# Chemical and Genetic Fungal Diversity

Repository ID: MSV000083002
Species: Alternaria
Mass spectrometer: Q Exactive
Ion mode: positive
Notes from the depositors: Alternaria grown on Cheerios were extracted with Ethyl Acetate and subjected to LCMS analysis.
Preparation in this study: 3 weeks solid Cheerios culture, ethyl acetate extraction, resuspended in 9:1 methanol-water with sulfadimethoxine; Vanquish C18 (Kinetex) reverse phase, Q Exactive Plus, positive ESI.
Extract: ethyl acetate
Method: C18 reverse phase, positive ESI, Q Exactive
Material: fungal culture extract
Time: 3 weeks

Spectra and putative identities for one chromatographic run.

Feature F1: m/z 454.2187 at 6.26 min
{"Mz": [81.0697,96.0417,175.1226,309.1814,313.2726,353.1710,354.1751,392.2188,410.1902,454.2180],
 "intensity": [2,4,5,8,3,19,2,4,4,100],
 "ann": ["C6H9+","C3H7NNaO+","","C19H26NaO2+","","C20H26NaO4+","","C23H31NNaO3+","","precursor"]}
Call: Ion C24H33NNaO6+, likely [M+Na]+ of C24H33NO6; structure open.

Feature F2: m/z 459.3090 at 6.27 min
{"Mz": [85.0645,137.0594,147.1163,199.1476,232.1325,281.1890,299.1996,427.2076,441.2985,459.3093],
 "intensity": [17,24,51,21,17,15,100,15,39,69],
 "ann": ["C5H9O+","C8H9O2+","C11H15+","C15H19+","","C20H25O+","C20H27O2+","","C28H41O4+","precursor"]}
Call: The ion is C28H43O5+.

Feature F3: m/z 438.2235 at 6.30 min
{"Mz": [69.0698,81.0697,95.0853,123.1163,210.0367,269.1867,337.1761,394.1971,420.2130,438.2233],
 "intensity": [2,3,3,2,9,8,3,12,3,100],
 "ann": ["C5H9+","C6H9+","C7H11+","C9H15+","C7H9NNaO5+","C17H26NaO+","C20H26NaO3+","C22H29NNaO4+","C24H31NNaO4+","precursor"]}
Call: Ion C24H33NNaO5+, likely [M+Na]+ of C24H33NO5; structure open.

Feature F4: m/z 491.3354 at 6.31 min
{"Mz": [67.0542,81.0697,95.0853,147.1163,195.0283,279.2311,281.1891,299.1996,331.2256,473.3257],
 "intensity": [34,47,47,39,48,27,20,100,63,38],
 "ann": ["C5H7+","C6H9+","C7H11+","C11H15+","C9H7O5+","C18H31O2+","","C20H27O2+","C21H31O3+","C29H45O5+"]}
Call: The ion is C29H47O6+.

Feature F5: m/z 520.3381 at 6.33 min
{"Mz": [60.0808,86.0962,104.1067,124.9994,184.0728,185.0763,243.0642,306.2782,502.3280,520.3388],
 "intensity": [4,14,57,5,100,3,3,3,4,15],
 "ann": ["C3H10N+","C5H12N+","C5H14NO+","C2H6O4P+","C5H15NO4P+","","","","C26H49NO6P+","precursor"]}
Call: lysophosphatidylcholine; LPC 18:2; C26H50NO7P; [M+H]+.

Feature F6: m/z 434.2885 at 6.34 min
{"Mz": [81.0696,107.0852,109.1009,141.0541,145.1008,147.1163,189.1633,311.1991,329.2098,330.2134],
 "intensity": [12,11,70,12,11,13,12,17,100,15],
 "ann": ["C6H9+","C8H11+","C8H13+","C7H9O3+","C11H13+","C11H15+","C14H21+","","C21H29O3+",""]}
Call: Ion C25H40NO5+, likely [M+NH4]+ of C25H36O5; structure open.

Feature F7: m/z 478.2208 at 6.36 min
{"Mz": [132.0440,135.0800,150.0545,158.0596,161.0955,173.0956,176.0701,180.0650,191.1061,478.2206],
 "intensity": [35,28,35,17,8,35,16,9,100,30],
 "ann": ["C8H6NO+","C9H11O+","C8H8NO2+","C10H8NO+","C11H13O+","C12H13O+","C10H10NO2+","C9H10NO3+","C12H15O2+","precursor"]}
Call: Ion C28H32NO6+, likely [M+H]+ of C28H31NO6; structure open.
Possible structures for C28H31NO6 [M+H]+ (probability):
- CC(C)(c1ccc(OCC(O)CNc2ccccc2C(=O)O)cc1)c1ccc(OCC2CO2)cc1 (in silico) (0.22)
- none of these (0.78)

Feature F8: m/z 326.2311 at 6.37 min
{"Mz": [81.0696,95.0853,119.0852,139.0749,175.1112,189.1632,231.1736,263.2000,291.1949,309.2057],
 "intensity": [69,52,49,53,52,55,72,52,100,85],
 "ann": ["C6H9+","C7H11+","C9H11+","C8H11O2+","C12H15O+","C14H21+","C16H23O+","C17H27O2+","C18H27O3+","C18H29O4+"]}
Call: The ion is C18H32NO4+.

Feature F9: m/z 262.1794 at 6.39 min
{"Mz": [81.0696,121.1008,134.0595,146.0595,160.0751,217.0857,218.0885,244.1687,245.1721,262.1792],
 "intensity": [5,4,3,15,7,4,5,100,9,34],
 "ann": ["C6H9+","","","C9H8NO+","C10H10NO+","","","C16H22NO+","","precursor"]}
Call: The ion is C16H24NO2+.

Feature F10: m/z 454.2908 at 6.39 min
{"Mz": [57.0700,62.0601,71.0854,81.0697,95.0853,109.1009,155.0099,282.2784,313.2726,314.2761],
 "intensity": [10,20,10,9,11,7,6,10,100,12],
 "ann": ["C4H9+","C2H8NO+","C5H11+","C6H9+","C7H11+","C8H13+","C3H8O5P+","C18H36NO+","C19H37O3+",""]}
Call: Fragments are those of a lysophosphatidylethanolamine. Mass fits LPE 16:0, C21H44NO7P, as [M+H]+.

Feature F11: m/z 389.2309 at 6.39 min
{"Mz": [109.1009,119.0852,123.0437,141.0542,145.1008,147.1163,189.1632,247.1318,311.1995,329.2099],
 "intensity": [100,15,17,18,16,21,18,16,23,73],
 "ann": ["C8H13+","C9H11+","C7H7O2+","C7H9O3+","C11H13+","C11H15+","C14H21+","C15H19O3+","C21H27O2+","C21H29O3+"]}
Call: The ion is C23H33O5+.

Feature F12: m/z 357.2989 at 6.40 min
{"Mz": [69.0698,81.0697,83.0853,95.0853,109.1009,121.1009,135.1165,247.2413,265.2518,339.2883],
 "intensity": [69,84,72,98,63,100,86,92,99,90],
 "ann": ["C5H9+","C6H9+","C6H11+","C7H11+","C8H13+","","C10H15+","C18H31+","C18H33O+","C21H39O3+"]}
Call: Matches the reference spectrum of MG 18:1: C21H40O4, ion [M+H]+.

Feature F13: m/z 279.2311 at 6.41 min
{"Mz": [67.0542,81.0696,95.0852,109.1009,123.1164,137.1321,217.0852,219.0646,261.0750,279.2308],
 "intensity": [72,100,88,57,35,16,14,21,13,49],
 "ann": ["C5H7+","C6H9+","C7H11+","C8H13+","C9H15+","C10H17+","","","","precursor"]}
Call: The ion is C18H31O2+.

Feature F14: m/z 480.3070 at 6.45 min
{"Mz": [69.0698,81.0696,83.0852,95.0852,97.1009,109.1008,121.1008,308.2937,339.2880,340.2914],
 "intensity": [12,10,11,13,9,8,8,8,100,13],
 "ann": ["C5H9+","C6H9+","C6H11+","C7H11+","C7H13+","C8H13+","","C20H38NO+","C21H39O3+",""]}
Call: Lipid: LPE 18:1 (C23H46NO7P, [M+H]+).

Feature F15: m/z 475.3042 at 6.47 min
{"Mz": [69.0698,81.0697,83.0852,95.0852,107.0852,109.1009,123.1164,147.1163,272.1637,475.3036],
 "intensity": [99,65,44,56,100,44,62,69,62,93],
 "ann": ["C5H9+","C6H9+","C6H11+","C7H11+","C8H11+","C8H13+","C9H15+","C11H15+","","precursor"]}
Call: The ion is C28H43O6+.

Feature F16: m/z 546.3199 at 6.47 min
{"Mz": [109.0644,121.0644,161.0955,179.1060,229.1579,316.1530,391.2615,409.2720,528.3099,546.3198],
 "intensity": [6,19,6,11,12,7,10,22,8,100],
 "ann": ["C7H9O+","C8H9O+","C11H13O+","C11H15O2+","C16H21O+","C18H22NO4+","C27H35O2+","C27H37O3+","C34H42NO4+","precursor"]}
Call: Tentative composition C34H44NO5+.

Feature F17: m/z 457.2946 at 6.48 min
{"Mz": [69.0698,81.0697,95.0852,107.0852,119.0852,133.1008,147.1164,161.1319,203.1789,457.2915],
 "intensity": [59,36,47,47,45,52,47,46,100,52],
 "ann": ["C5H9+","C6H9+","C7H11+","C8H11+","C9H11+","C10H13+","C11H15+","C12H17+","C15H23+","precursor"]}
Call: The ion is C28H41O5+.

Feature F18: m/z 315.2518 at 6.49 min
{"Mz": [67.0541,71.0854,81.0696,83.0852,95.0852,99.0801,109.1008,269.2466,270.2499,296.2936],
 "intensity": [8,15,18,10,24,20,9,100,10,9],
 "ann": ["C5H7+","C5H11+","C6H9+","C6H11+","C7H11+","C6H11O+","C8H13+","C17H33O2+","",""]}
Call: Ion C18H35O4+, likely [M+H]+ of C18H34O4; structure open.

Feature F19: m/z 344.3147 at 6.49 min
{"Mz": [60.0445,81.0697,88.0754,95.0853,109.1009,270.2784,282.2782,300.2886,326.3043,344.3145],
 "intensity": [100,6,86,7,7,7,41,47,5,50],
 "ann": ["C2H6NO+","C6H9+","C4H10NO+","C7H11+","C8H13+","C17H36NO+","C18H36NO+","C18H38NO2+","C20H40NO2+","precursor"]}
Call: The ion is C20H42NO3+.
Possible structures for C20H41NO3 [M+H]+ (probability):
- 4-(hydroxymethyl)-2-methyl-6-tetradecyl-1,3-oxazinan-5-ol, CCCCCCCCCCCCCCC1OC(C)NC(CO)C1O (0.39)
- none of these (0.61)

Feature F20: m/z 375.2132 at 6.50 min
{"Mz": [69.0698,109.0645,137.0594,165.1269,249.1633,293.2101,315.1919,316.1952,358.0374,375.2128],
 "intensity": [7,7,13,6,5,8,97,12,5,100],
 "ann": ["C5H9+","C7H9O+","C8H9O2+","C11H17O+","C19H21+","C18H29O3+","C18H28NaO3+","","","precursor"]}
Call: Ion C20H32NaO5+, likely [M+Na]+ of C20H32O5; structure open.
Possible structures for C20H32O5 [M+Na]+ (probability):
- CC(=O)OC1C(O)C2C(C)(C)CCCC2(C)C2C(=O)CC(C)OC12C (0.10)
- 4-O-acetyl hygrophorone C12, CCCCCCCCCCCCC(=O)C1(O)C(=O)C=CC1OC(C)=O (0.05)
- none of these (0.85)

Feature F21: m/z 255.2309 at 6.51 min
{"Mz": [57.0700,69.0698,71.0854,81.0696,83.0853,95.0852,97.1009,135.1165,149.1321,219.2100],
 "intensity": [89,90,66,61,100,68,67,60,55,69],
 "ann": ["C4H9+","C5H9+","C5H11+","C6H9+","C6H11+","C7H11+","C7H13+","C10H15+","","C16H27+"]}
Call: The ion is C16H31O2+.

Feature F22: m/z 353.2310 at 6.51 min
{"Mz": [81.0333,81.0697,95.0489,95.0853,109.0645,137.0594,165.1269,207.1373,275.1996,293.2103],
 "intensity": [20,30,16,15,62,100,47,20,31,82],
 "ann": ["C5H5O+","C6H9+","C6H7O+","C7H11+","C7H9O+","C8H9O2+","C11H17O+","C13H19O2+","C18H27O2+","C18H29O3+"]}
Call: Tentative composition C20H33O5+.

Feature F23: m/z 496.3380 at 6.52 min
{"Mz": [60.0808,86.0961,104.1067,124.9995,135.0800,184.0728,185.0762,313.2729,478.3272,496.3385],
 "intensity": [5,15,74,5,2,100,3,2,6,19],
 "ann": ["C3H10N+","C5H12N+","C5H14NO+","C2H6O4P+","","C5H15NO4P+","","","C24H49NO6P+","precursor"]}
Call: Lipid: LPC 16:0 (C24H50NO7P, [M+H]+).

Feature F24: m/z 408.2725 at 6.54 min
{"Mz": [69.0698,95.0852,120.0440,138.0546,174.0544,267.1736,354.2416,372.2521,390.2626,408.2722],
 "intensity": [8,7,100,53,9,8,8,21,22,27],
 "ann": ["C5H9+","C7H11+","C7H6NO+","C7H8NO2+","C10H8NO2+","","C23H32NO2+","C23H34NO3+","C23H36NO4+","precursor"]}
Call: The ion is C23H38NO5+.

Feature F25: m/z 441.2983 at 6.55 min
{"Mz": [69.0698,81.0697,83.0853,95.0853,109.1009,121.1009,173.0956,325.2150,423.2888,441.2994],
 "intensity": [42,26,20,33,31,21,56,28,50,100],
 "ann": ["C5H9+","C6H9+","C6H11+","C7H11+","C8H13+","","C12H13O+","C22H29O2+","C28H39O3+","precursor"]}
Call: The ion is C28H41O4+. Likely class: Steroids and steroid derivatives.

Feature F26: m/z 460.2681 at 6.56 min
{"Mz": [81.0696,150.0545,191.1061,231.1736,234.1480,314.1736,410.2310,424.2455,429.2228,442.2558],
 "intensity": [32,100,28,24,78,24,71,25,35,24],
 "ann": ["C6H9+","C8H8NO2+","C12H15O2+","C16H23O+","C14H20NO2+","C19H24NO3+","C25H32NO4+","C26H34NO4+","",""]}
Call: The ion is C26H38NO6+.

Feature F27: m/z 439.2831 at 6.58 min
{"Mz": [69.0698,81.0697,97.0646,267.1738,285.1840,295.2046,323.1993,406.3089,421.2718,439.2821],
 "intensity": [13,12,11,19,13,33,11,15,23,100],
 "ann": ["C5H9+","C6H9+","C6H9O+","C19H23O+","C19H25O2+","C21H27O+","C22H27O2+","","C28H37O3+","precursor"]}
Call: The ion is C28H39O4+.

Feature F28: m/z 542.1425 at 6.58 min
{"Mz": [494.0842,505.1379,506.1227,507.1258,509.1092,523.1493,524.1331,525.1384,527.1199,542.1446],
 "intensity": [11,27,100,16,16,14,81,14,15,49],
 "ann": ["C28H16NO8+","","C30H20NO7+","","C29H19NO8+•","","C30H22NO8+","","C29H21NO9+•","precursor"]}
Call: The ion is C30H24NO9+.

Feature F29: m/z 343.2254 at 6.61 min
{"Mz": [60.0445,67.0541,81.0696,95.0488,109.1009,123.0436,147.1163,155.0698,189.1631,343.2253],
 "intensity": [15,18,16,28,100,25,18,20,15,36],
 "ann": ["","C5H7+","C6H9+","C6H7O+","C8H13+","C7H7O2+","C11H15+","C8H11O3+","C14H21+","precursor"]}
Call: The ion is C22H31O3+.

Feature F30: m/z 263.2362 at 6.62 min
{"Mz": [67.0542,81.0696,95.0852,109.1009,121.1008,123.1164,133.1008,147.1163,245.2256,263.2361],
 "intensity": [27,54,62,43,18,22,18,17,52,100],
 "ann": ["C5H7+","C6H9+","C7H11+","C8H13+","","C9H15+","C10H13+","C11H15+","C18H29+","precursor"]}
Call: The ion is C18H31O+.

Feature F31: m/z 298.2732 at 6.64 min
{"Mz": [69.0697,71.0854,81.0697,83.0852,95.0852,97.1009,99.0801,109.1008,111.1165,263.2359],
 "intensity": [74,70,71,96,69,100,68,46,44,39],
 "ann": ["C5H9+","C5H11+","C6H9+","C6H11+","C7H11+","C7H13+","C6H11O+","C8H13+","C8H15+","C18H31O+"]}
Call: The ion is C18H36NO2+.

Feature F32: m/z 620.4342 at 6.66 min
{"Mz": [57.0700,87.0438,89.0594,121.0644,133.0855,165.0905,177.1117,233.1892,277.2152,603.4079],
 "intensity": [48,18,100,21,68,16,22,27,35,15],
 "ann": ["C4H9+","C4H7O2+","C4H9O2+","C8H9O+","C6H13O3+","C10H13O2+","C8H17O4+","C16H25O+","C18H29O2+","C32H59O10+"]}
Call: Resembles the [M+NH4]+ spectrum of Nonoxynol-9 (CCCCCCCCCc1ccc(OCCOCCOCCOCCOCCOCCOCCOCCOCCO)cc1, m/z 634.4525); the precursor differs by -CH2. 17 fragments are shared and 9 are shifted. Formula C32H58O10, [M+NH4]+. Most simply one CH2 fewer (demethylated form or lower homolog), position undetermined. The link is tentative.

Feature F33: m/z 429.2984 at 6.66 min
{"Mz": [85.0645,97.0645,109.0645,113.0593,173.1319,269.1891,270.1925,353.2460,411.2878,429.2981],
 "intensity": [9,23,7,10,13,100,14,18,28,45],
 "ann": ["C5H9O+","C6H9O+","C7H9O+","C6H9O2+","C13H17+","C19H25O+","","C24H33O2+","C27H39O3+","precursor"]}
Call: The ion is C27H41O4+. Likely class: Steroids and steroid derivatives.

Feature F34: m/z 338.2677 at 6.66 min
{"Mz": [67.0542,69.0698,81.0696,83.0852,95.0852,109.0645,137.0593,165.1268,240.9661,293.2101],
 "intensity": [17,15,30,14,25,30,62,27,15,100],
 "ann": ["C5H7+","C5H9+","C6H9+","C6H11+","C7H11+","C7H9O+","C8H9O2+","C11H17O+","","C18H29O3+"]}
Call: The ion is C20H36NO3+.

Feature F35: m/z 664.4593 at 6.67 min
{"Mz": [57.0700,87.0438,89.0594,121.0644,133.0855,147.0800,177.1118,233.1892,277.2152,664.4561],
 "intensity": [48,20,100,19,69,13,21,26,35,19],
 "ann": ["C4H9+","C4H7O2+","C4H9O2+","C8H9O+","C6H13O3+","C10H11O+","C8H17O4+","C16H25O+","C18H29O2+","precursor"]}
Call: Ion C34H66NO11+, likely [M+NH4]+ of C34H62O11; structure open.
Possible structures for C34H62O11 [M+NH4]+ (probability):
- Oxtoxynol-10, CC(C)(C)CC(C)(C)c1ccc(OCCOCCOCCOCCOCCOCCOCCOCCOCCOCCO)cc1 (0.48)
- CCCCCCCCc1ccc(OCCOCCOCCOCCOCCOCCOCCOCCOCCOCCO)cc1 (0.10)
- none of these (0.42)

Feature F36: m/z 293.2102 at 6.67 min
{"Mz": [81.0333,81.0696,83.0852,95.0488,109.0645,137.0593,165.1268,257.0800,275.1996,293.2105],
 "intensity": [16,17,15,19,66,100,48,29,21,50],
 "ann": ["C5H5O+","C6H9+","C6H11+","C6H7O+","C7H9O+","C8H9O2+","C11H17O+","","C18H27O2+","precursor"]}
Call: The ion is C18H29O3+. May be an in-source fragment. Possibly an in-source product of F34.

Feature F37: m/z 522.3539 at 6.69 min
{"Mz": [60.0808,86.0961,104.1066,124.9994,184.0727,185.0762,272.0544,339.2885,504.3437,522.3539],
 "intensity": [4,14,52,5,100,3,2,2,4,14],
 "ann": ["","C5H12N+","C5H14NO+","C2H6O4P+","C5H15NO4P+","","","","C26H51NO6P+","precursor"]}
Call: Level 3: LPC 18:1 | C26H52NO7P | [M+H]+.

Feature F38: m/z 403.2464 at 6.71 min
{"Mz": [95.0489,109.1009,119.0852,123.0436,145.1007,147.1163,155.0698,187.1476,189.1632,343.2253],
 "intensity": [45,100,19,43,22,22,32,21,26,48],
 "ann": ["C6H7O+","C8H13+","C9H11+","C7H7O2+","C11H13+","C11H15+","C8H11O3+","C14H19+","C14H21+","C22H31O3+"]}
Call: Ion C24H35O5+, likely [M+H]+ of C24H34O5; structure open.
